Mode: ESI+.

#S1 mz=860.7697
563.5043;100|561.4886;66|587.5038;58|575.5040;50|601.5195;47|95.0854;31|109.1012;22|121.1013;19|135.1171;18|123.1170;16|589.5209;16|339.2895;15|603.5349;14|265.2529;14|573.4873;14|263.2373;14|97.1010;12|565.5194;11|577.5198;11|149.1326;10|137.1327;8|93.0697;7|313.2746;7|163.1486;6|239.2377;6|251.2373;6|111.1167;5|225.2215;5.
Lipid: TG 51:3 (C54H98O6, [M+NH4]+). Retention time: 27.7 min.
Peak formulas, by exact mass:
93.0697: C7H9+
95.0854: C7H11+
97.1010: C7H13+
109.1012: C8H13+
111.1167: C8H15+
121.1013: C9H13+
123.1170: C9H15+
135.1171: C10H15+
137.1327: C10H17+
149.1326: C11H17+
163.1486: C12H19+
225.2215: C15H29O+
239.2377: C16H31O+
251.2373: C17H31O+
263.2373: C18H31O+
265.2529: C18H33O+
313.2746: C19H37O3+
339.2895: C21H39O3+
561.4886: C36H65O4+
563.5043: C36H67O4+
565.5194: C36H69O4+
573.4873: C37H65O4+
575.5040: C37H67O4+
577.5198: C37H69O4+
587.5038: C38H67O4+
589.5209: C38H69O4+
601.5195: C39H69O4+
603.5349: C39H71O4+

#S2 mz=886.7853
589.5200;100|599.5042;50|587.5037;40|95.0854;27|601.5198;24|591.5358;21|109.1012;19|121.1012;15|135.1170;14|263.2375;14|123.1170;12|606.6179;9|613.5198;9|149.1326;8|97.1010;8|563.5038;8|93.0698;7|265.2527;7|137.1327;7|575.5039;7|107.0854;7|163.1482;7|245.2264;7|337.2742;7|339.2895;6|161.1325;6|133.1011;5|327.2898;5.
Lipid: TG 53:4 (C56H100O6, [M+NH4]+). Retention time: 27.7 min.
Peak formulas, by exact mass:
93.0698: C7H9+
95.0854: C7H11+
97.1010: C7H13+
107.0854: C8H11+
109.1012: C8H13+
121.1012: C9H13+
123.1170: C9H15+
133.1011: C10H13+
135.1170: C10H15+
137.1327: C10H17+
149.1326: C11H17+
161.1325: C12H17+
163.1482: C12H19+
245.2264: C18H29+
263.2375: C18H31O+
265.2527: C18H33O+
327.2898: C20H39O3+
337.2742: C21H37O3+
339.2895: C21H39O3+
563.5038: C36H67O4+
575.5039: C37H67O4+
587.5037: C38H67O4+
589.5200: C38H69O4+
591.5358: C38H71O4+
599.5042: C39H67O4+
601.5198: C39H69O4+
606.6179: C40H80NO2+
613.5198: C40H69O4+

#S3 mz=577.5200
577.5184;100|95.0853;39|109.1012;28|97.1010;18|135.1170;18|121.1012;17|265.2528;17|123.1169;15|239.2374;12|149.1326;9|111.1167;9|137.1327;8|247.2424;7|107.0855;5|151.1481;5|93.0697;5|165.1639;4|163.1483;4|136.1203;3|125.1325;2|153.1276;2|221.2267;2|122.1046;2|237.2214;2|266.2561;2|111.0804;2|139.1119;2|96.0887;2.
Composition C37H69O4+; not identified further. Likely class: Glycerolipids. Retention time: 27.7 min.
Peak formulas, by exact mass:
93.0697: C7H9+
95.0853: C7H11+
97.1010: C7H13+
107.0855: C8H11+
109.1012: C8H13+
111.0804: C7H11O+
111.1167: C8H15+
121.1012: C9H13+
123.1169: C9H15+
125.1325: C9H17+
135.1170: C10H15+
137.1327: C10H17+
139.1119: C9H15O+
149.1326: C11H17+
151.1481: C11H19+
153.1276: C10H17O+
163.1483: C12H19+
165.1639: C12H21+
221.2267: C16H29+
237.2214: C16H29O+
239.2374: C16H31O+
247.2424: C18H31+
265.2528: C18H33O+
577.5184: C37H69O4+ (precursor)

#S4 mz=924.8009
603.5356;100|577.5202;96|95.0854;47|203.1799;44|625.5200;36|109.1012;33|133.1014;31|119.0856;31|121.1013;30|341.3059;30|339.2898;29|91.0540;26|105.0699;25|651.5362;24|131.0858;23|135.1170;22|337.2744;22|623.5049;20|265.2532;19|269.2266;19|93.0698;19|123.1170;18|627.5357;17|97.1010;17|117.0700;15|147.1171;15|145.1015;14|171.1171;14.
triacylglycerol; TG 56:6; C59H102O6; [M+NH4]+. Retention time: 27.8 min.
Peak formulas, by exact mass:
91.0540: C7H7+
93.0698: C7H9+
95.0854: C7H11+
97.1010: C7H13+
105.0699: C8H9+
109.1012: C8H13+
117.0700: C9H9+
119.0856: C9H11+
121.1013: C9H13+
123.1170: C9H15+
131.0858: C10H11+
133.1014: C10H13+
135.1170: C10H15+
145.1015: C11H13+
147.1171: C11H15+
171.1171: C13H15+
203.1799: C15H23+
265.2532: C18H33O+
269.2266: C20H29+
337.2744: C21H37O3+
339.2898: C21H39O3+
341.3059: C21H41O3+
577.5202: C37H69O4+
603.5356: C39H71O4+
623.5049: C41H67O4+
625.5200: C41H69O4+
627.5357: C41H71O4+
651.5362: C43H71O4+

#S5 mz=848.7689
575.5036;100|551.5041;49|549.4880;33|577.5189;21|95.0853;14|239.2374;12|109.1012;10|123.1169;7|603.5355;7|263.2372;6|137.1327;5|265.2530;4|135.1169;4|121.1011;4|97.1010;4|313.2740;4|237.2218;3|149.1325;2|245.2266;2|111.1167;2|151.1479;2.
Level 3: TG 50:2 | C53H98O6 | [M+NH4]+. Retention time: 27.8 min.
Peak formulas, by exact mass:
95.0853: C7H11+
97.1010: C7H13+
109.1012: C8H13+
121.1011: C9H13+
123.1169: C9H15+
135.1169: C10H15+
137.1327: C10H17+
239.2374: C16H31O+
263.2372: C18H31O+
265.2530: C18H33O+
313.2740: C19H37O3+
549.4880: C35H65O4+
551.5041: C35H67O4+
575.5036: C37H67O4+
577.5189: C37H69O4+
603.5355: C39H71O4+

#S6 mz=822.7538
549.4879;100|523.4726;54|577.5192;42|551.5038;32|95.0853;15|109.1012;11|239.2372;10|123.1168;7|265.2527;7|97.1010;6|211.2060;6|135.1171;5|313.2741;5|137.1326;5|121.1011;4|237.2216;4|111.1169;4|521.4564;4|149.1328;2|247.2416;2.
[M+NH4]+ of TG 48:1, C51H96O6 (rule-based lipid annotation). Retention time: 27.9 min.
Peak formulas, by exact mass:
95.0853: C7H11+
97.1010: C7H13+
109.1012: C8H13+
121.1011: C9H13+
123.1168: C9H15+
135.1171: C10H15+
137.1326: C10H17+
211.2060: C14H27O+
239.2372: C16H31O+
265.2527: C18H33O+
313.2741: C19H37O3+
523.4726: C33H63O4+
549.4879: C35H65O4+
551.5038: C35H67O4+
577.5192: C37H69O4+

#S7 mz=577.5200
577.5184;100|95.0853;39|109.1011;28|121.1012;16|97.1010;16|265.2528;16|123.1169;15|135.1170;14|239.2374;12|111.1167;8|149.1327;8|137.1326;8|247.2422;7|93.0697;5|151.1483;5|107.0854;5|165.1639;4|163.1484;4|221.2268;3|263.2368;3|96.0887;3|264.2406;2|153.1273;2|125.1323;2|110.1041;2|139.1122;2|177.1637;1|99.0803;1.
Composition C37H69O4+; not identified further. Likely class: Glycerolipids. Retention time: 27.9 min.
Peak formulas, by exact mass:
93.0697: C7H9+
95.0853: C7H11+
97.1010: C7H13+
107.0854: C8H11+
109.1011: C8H13+
111.1167: C8H15+
121.1012: C9H13+
123.1169: C9H15+
125.1323: C9H17+
135.1170: C10H15+
137.1326: C10H17+
149.1327: C11H17+
151.1483: C11H19+
153.1273: C10H17O+
163.1484: C12H19+
165.1639: C12H21+
221.2268: C16H29+
239.2374: C16H31O+
247.2422: C18H31+
263.2368: C18H31O+
265.2528: C18H33O+
577.5184: C37H69O4+ (precursor)

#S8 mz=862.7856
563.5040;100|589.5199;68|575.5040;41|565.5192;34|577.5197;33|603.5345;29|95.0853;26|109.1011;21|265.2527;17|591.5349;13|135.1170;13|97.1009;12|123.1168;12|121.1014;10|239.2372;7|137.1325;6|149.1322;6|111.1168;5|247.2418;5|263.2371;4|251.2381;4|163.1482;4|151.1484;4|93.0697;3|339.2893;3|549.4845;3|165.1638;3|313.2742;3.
triacylglycerol; TG 51:2; C54H100O6; [M+NH4]+. Retention time: 27.9 min.
Peak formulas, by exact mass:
95.0853: C7H11+
97.1009: C7H13+
109.1011: C8H13+
111.1168: C8H15+
121.1014: C9H13+
123.1168: C9H15+
135.1170: C10H15+
137.1325: C10H17+
149.1322: C11H17+
239.2372: C16H31O+
247.2418: C18H31+
263.2371: C18H31O+
265.2527: C18H33O+
563.5040: C36H67O4+
565.5192: C36H69O4+
575.5040: C37H67O4+
577.5197: C37H69O4+
589.5199: C38H69O4+
591.5349: C38H71O4+
603.5345: C39H71O4+

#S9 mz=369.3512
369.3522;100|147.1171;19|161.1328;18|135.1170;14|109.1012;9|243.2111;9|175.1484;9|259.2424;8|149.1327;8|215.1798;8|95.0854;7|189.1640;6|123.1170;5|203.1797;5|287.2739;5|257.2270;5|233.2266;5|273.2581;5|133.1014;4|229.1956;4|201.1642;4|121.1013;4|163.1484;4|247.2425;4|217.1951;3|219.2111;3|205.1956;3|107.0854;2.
Composition C27H45+; not identified further. Retention time: 28.0 min.
Peak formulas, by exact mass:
95.0854: C7H11+
107.0854: C8H11+
109.1012: C8H13+
121.1013: C9H13+
123.1170: C9H15+
133.1014: C10H13+
135.1170: C10H15+
147.1171: C11H15+
149.1327: C11H17+
161.1328: C12H17+
163.1484: C12H19+
175.1484: C13H19+
189.1640: C14H21+
201.1642: C15H21+
203.1797: C15H23+
205.1956: C15H25+
215.1798: C16H23+
217.1951: C16H25+
219.2111: C16H27+
229.1956: C17H25+
233.2266: C17H29+
243.2111: C18H27+
247.2425: C18H31+
257.2270: C19H29+
259.2424: C19H31+
273.2581: C20H33+ loss of C7H12
287.2739: C21H35+ loss of C6H10
369.3522: C27H45+ (precursor)

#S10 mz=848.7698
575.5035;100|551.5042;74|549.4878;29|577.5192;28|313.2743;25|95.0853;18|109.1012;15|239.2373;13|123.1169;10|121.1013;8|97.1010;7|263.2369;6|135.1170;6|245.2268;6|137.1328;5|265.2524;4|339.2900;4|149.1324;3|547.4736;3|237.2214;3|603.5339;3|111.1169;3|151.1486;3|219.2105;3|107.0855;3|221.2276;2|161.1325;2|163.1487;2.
Lipid: TG 50:2 (C53H98O6, [M+NH4]+). Retention time: 28.0 min.
Peak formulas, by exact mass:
95.0853: C7H11+
97.1010: C7H13+
109.1012: C8H13+
121.1013: C9H13+
123.1169: C9H15+
135.1170: C10H15+
137.1328: C10H17+
239.2373: C16H31O+
245.2268: C18H29+
263.2369: C18H31O+
265.2524: C18H33O+
313.2743: C19H37O3+
339.2900: C21H39O3+
549.4878: C35H65O4+
551.5042: C35H67O4+
575.5035: C37H67O4+
577.5192: C37H69O4+

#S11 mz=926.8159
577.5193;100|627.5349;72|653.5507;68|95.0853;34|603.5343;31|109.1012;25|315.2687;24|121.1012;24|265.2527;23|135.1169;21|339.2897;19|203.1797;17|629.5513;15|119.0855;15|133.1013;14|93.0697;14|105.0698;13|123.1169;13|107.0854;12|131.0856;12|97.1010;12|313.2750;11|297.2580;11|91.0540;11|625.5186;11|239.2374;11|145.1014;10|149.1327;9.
Lipid: TG 56:5 (C59H104O6, [M+NH4]+). Retention time: 28.0 min.
Peak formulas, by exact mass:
91.0540: C7H7+
93.0697: C7H9+
95.0853: C7H11+
97.1010: C7H13+
105.0698: C8H9+
107.0854: C8H11+
109.1012: C8H13+
119.0855: C9H11+
121.1012: C9H13+
123.1169: C9H15+
131.0856: C10H11+
133.1013: C10H13+
135.1169: C10H15+
145.1014: C11H13+
149.1327: C11H17+
203.1797: C15H23+
239.2374: C16H31O+
265.2527: C18H33O+
297.2580: C22H33+
313.2750: C19H37O3+
315.2687: C22H35O+
339.2897: C21H39O3+
577.5193: C37H69O4+
603.5343: C39H71O4+
625.5186: C41H69O4+
627.5349: C41H71O4+
629.5513: C41H73O4+
653.5507: C43H73O4+

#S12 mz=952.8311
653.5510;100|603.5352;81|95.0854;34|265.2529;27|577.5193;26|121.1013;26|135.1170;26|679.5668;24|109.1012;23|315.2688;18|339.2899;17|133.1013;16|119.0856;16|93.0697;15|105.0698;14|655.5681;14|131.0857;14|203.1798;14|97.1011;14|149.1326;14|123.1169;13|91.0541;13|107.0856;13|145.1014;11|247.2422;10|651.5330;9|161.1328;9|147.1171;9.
triacylglycerol; TG 58:6; C61H106O6; [M+NH4]+. Only the total of carbons and double bonds is known. Retention time: 28.0 min.
Peak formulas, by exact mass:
91.0541: C7H7+
93.0697: C7H9+
95.0854: C7H11+
97.1011: C7H13+
105.0698: C8H9+
107.0856: C8H11+
109.1012: C8H13+
119.0856: C9H11+
121.1013: C9H13+
123.1169: C9H15+
131.0857: C10H11+
133.1013: C10H13+
135.1170: C10H15+
145.1014: C11H13+
147.1171: C11H15+
149.1326: C11H17+
161.1328: C12H17+
203.1798: C15H23+
247.2422: C18H31+
265.2529: C18H33O+
315.2688: C22H35O+
339.2899: C21H39O3+
577.5193: C37H69O4+
603.5352: C39H71O4+
651.5330: C43H71O4+
653.5510: C43H73O4+
655.5681: C43H75O4+
679.5668: C45H75O4+

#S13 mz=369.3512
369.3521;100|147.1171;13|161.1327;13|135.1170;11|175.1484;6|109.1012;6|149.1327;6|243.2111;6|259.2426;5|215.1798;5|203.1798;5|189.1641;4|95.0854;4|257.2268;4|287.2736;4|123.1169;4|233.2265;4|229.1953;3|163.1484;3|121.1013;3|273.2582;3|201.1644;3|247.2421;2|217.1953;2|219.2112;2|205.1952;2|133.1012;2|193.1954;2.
Composition C27H45+; not identified further. Retention time: 28.1 min.
Peak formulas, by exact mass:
95.0854: C7H11+
109.1012: C8H13+
121.1013: C9H13+
123.1169: C9H15+
133.1012: C10H13+
135.1170: C10H15+
147.1171: C11H15+
149.1327: C11H17+
161.1327: C12H17+
163.1484: C12H19+
175.1484: C13H19+
189.1641: C14H21+
193.1954: C14H25+
201.1644: C15H21+
203.1798: C15H23+
205.1952: C15H25+
215.1798: C16H23+
217.1953: C16H25+
219.2112: C16H27+
229.1953: C17H25+
233.2265: C17H29+
243.2111: C18H27+
247.2421: C18H31+
257.2268: C19H29+
259.2426: C19H31+
273.2582: C20H33+ loss of C7H12
287.2736: C21H35+ loss of C6H10
369.3521: C27H45+ (precursor)

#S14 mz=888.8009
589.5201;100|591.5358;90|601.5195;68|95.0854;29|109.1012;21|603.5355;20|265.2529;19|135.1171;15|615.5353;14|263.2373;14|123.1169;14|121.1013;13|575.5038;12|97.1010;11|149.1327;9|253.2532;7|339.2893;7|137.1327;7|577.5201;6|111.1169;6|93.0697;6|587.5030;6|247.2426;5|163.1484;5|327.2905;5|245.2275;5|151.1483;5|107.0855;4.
[M+NH4]+ of TG 53:3, C56H102O6 (rule-based lipid annotation). Only the total of carbons and double bonds is known. Retention time: 28.1 min.
Peak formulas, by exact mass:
93.0697: C7H9+
95.0854: C7H11+
97.1010: C7H13+
107.0855: C8H11+
109.1012: C8H13+
111.1169: C8H15+
121.1013: C9H13+
123.1169: C9H15+
135.1171: C10H15+
137.1327: C10H17+
149.1327: C11H17+
151.1483: C11H19+
163.1484: C12H19+
245.2275: C18H29+
247.2426: C18H31+
253.2532: C17H33O+
263.2373: C18H31O+
265.2529: C18H33O+
327.2905: C20H39O3+
339.2893: C21H39O3+
575.5038: C37H67O4+
577.5201: C37H69O4+
587.5030: C38H67O4+
589.5201: C38H69O4+
591.5358: C38H71O4+
601.5195: C39H69O4+
603.5355: C39H71O4+
615.5353: C40H71O4+

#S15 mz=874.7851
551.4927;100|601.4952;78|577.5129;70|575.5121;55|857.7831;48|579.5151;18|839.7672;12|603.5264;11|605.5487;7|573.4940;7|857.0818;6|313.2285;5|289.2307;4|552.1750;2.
Composition C55H104NO6+; not identified further. Likely class: Glycerolipids. Retention time: 28.1 min.
Peak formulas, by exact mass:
605.5487: C39H73O4+
857.7831: C55H103NO5+•

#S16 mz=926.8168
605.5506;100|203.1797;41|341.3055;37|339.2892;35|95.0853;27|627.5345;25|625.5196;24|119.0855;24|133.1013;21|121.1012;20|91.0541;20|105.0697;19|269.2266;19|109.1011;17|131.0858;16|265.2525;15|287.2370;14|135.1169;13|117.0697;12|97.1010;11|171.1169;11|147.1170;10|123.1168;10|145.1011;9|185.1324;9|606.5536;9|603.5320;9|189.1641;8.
[M+NH4]+ of TG 56:5, C59H104O6 (rule-based lipid annotation). Retention time: 28.1 min.
Peak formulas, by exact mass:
91.0541: C7H7+
95.0853: C7H11+
97.1010: C7H13+
105.0697: C8H9+
109.1011: C8H13+
117.0697: C9H9+
119.0855: C9H11+
121.1012: C9H13+
123.1168: C9H15+
131.0858: C10H11+
133.1013: C10H13+
135.1169: C10H15+
145.1011: C11H13+
147.1170: C11H15+
171.1169: C13H15+
185.1324: C14H17+
189.1641: C14H21+
203.1797: C15H23+
265.2525: C18H33O+
269.2266: C20H29+
287.2370: C20H31O+
339.2892: C21H39O3+
341.3055: C21H41O3+
605.5506: C39H73O4+
625.5196: C41H69O4+
627.5345: C41H71O4+

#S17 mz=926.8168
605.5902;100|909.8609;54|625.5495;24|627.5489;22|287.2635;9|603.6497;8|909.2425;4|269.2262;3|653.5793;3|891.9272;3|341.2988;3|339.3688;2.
Composition C59H108NO6+; not identified further. Retention time: 28.2 min.
Peak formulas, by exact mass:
605.5902: C43H75N+•

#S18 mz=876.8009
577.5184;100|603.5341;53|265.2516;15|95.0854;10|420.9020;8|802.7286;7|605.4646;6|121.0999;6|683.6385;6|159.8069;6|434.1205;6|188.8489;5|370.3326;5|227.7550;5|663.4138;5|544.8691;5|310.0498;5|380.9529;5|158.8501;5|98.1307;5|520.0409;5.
triacylglycerol; TG 52:2; C55H102O6; [M+NH4]+. Retention time: 28.2 min.
Peak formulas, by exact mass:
95.0854: C7H11+
265.2516: C18H33O+
370.3326: C22H44NO3+
577.5184: C37H69O4+
603.5341: C39H71O4+
802.7286: C51H96NO5+ loss of C4H10O

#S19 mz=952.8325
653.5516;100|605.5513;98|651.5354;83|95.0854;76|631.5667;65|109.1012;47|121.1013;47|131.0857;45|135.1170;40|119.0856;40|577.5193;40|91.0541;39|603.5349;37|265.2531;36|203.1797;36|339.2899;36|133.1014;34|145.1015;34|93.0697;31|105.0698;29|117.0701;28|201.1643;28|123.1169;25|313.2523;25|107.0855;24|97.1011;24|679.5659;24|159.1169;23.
Composition C61H110NO6+; not identified further. Likely class: Glycerolipids. Retention time: 28.2 min.
Peak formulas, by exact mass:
91.0541: C7H7+
93.0697: C7H9+
95.0854: C7H11+
97.1011: C7H13+
105.0698: C8H9+
107.0855: C8H11+
109.1012: C8H13+
117.0701: C9H9+
119.0856: C9H11+
121.1013: C9H13+
123.1169: C9H15+
131.0857: C10H11+
133.1014: C10H13+
135.1170: C10H15+
145.1015: C11H13+
159.1169: C12H15+
201.1643: C15H21+
203.1797: C15H23+
265.2531: C18H33O+
313.2523: C22H33O+
339.2899: C21H39O3+
577.5193: C37H69O4+
603.5349: C39H71O4+
605.5513: C39H73O4+
631.5667: C41H75O4+
651.5354: C43H71O4+
653.5516: C43H73O4+
679.5659: C45H75O4+

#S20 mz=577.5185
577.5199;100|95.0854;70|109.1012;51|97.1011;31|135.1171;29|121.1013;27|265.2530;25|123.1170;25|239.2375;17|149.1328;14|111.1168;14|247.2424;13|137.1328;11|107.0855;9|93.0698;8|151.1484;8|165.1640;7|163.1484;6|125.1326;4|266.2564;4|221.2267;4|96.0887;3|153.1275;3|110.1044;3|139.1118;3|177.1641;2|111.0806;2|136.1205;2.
Composition C37H69O4+; not identified further. Likely class: Glycerolipids. Retention time: 28.2 min.
Peak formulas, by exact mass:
93.0698: C7H9+
95.0854: C7H11+
97.1011: C7H13+
107.0855: C8H11+
109.1012: C8H13+
111.1168: C8H15+
121.1013: C9H13+
123.1170: C9H15+
125.1326: C9H17+
135.1171: C10H15+
137.1328: C10H17+
149.1328: C11H17+
151.1484: C11H19+
153.1275: C10H17O+
163.1484: C12H19+
165.1640: C12H21+
221.2267: C16H29+
239.2375: C16H31O+
247.2424: C18H31+
265.2530: C18H33O+
577.5199: C37H69O4+ (precursor)

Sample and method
Instrument: LTQ Velos ETD
Method: LC-MS/MS lipidomics positive mode
Run type: pooled QC
Project: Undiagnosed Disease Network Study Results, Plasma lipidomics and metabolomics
